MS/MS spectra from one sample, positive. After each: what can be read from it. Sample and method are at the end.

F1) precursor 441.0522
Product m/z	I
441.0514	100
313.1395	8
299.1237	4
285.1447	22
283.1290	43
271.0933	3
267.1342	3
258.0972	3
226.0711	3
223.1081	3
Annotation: No confident match or formula. Observed at 149 s.

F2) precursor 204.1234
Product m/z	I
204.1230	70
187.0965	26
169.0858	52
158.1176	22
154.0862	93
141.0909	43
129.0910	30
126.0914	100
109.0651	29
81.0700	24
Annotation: Ion formula C9H18NO4+; adduct and structure open. Observed at 142 s.
Peaks: m/z 204.1230 C9H18NO4+ (precursor); m/z 187.0965 C9H15O4+; m/z 169.0858 C9H13O3+; m/z 158.1176 C8H16NO2+; m/z 154.0862 C8H12NO2+; m/z 141.0909 C8H13O2+; m/z 129.0910 C7H13O2+; m/z 109.0651 C7H9O+; m/z 81.0700 C6H9+

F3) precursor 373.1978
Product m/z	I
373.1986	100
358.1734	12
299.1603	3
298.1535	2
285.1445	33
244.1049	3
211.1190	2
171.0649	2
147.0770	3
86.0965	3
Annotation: C17H29N2O7+; most likely C17H28N2O7 as [M+H]+. No structure assigned. Likely class: Carboxylic acids and derivatives. Observed at 146 s.
Peaks: m/z 373.1986 C17H29N2O7+ (precursor); m/z 358.1734 C16H26N2O7+•; m/z 299.1603 C14H23N2O5+; m/z 285.1445 C13H21N2O5+; m/z 171.0649 C8H11O4+; m/z 147.0770 C5H11N2O3+; m/z 86.0965 C5H12N+

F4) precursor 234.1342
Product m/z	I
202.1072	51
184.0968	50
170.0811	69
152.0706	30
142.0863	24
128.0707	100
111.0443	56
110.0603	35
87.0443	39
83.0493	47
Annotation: C10H20NO5+; most likely C10H19NO5 as [M+H]+. No structure assigned. Observed at 143 s.
Peaks: m/z 202.1072 C9H16NO4+; m/z 184.0968 C9H14NO3+; m/z 170.0811 C8H12NO3+; m/z 152.0706 C8H10NO2+; m/z 142.0863 C7H12NO2+; m/z 128.0707 C6H10NO2+; m/z 111.0443 C6H7O2+; m/z 110.0603 C6H8NO+; m/z 87.0443 C4H7O2+; m/z 83.0493 C5H7O+

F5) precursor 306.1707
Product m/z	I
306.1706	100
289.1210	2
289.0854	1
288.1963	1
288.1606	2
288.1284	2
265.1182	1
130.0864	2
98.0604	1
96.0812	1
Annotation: Ion formula C17H24NO4+; adduct and structure open. Observed at 144 s.
Peaks: m/z 306.1706 C17H24NO4+ (precursor); m/z 288.1606 C17H22NO3+; m/z 130.0864 C6H12NO2+; m/z 98.0604 C5H8NO+; m/z 96.0812 C6H10N+

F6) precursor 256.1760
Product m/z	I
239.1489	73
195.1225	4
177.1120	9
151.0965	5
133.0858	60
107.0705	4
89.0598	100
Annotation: C10H22O6, seen as [M+NH4]+; assigned to pentaethylene glycol, OCCOCCOCCOCCOCCO. Observed at 142 s.
Peaks: m/z 239.1489 C10H23O6+; m/z 177.1120 C8H17O4+ from *CCOCCOCCOCCO; m/z 151.0965 C6H15O4+ from *OCCOCCOCCO; m/z 133.0858 C6H13O3+ from *CCOCCOCCO; m/z 89.0598 C4H9O2+ from *CCOCCO
Possible structures for C10H22O6 [M+NH4]+ (probability): pentaethylene glycol, OCCOCCOCCOCCOCCO, p=91%; something else, p=9%

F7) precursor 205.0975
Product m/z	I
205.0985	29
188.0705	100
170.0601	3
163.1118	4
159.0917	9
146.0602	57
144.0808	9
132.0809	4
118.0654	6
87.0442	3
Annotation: Putatively Tryptophan (C11H12N2O2, [M+H]+): NC(Cc1c[nH]c2ccccc12)C(=O)O Alternative with the same formula: O=C(O)CNCc1c[nH]c2ccccc12. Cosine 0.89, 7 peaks. Observed at 144 s.
Peaks: m/z 205.0985 C11H13N2O2+ (precursor); m/z 188.0705 C11H10NO2+; m/z 170.0601 C11H8NO+; m/z 159.0917 C10H11N2+; m/z 146.0602 C9H8NO+; m/z 144.0808 C10H10N+; m/z 132.0809 C9H10N+; m/z 118.0654 C8H8N+

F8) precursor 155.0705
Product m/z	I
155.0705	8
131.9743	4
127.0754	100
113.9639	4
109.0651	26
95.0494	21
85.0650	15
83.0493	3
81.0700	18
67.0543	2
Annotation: Ion formula C8H11O3+; adduct and structure open. Observed at 144 s.
Peaks: m/z 155.0705 C8H11O3+ (precursor); m/z 127.0754 C7H11O2+; m/z 109.0651 C7H9O+; m/z 95.0494 C6H7O+; m/z 85.0650 C5H9O+; m/z 81.0700 C6H9+

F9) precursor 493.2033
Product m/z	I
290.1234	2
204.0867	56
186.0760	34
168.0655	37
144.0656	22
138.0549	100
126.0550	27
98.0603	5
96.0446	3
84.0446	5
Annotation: Ion formula C20H33N2O12+; adduct and structure open. Likely class: Organooxygen compounds. Observed at 145 s.
Peaks: m/z 204.0867 C8H14NO5+; m/z 186.0760 C8H12NO4+; m/z 168.0655 C8H10NO3+; m/z 144.0656 C6H10NO3+; m/z 138.0549 C7H8NO2+; m/z 126.0550 C6H8NO2+; m/z 98.0603 C5H8NO+; m/z 84.0446 C4H6NO+

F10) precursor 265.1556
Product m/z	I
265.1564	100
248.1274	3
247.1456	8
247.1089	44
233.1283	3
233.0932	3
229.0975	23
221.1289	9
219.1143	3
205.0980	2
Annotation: No annotation. Observed at 150 s.

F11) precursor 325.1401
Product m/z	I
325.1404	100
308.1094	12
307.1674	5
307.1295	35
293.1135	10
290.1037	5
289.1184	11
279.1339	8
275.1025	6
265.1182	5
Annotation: Ion formula C15H21N2O6+; adduct and structure open. Observed at 145 s.
Peaks: m/z 325.1404 C15H21N2O6+ (precursor); m/z 307.1295 C15H19N2O5+; m/z 293.1135 C14H17N2O5+; m/z 290.1037 C15H16NO5+; m/z 289.1184 C15H17N2O4+; m/z 279.1339 C14H19N2O4+; m/z 275.1025 C14H15N2O4+; m/z 265.1182 C13H17N2O4+

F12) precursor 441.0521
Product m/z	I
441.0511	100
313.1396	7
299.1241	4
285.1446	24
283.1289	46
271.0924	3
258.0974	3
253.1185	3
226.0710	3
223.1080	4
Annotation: No annotation. Observed at 144 s.

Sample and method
Listed for the study as a whole: environmental samples, Synechococcus
MS platform: Q Exactive
Study design: An interlaboratory ring trial of non-targeted LC-MS/MS for dissolved organic matter. Seawater DOM extract was mixed with different proportions of Synechococcus algal extract and compared with an algae-only sample and a process blank with standards.
Material: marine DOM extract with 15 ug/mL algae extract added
Method: positive mode, Q Exactive, MS2 DDA
Data set: DOM LCMS Interlab Ring Trial - Lab 2
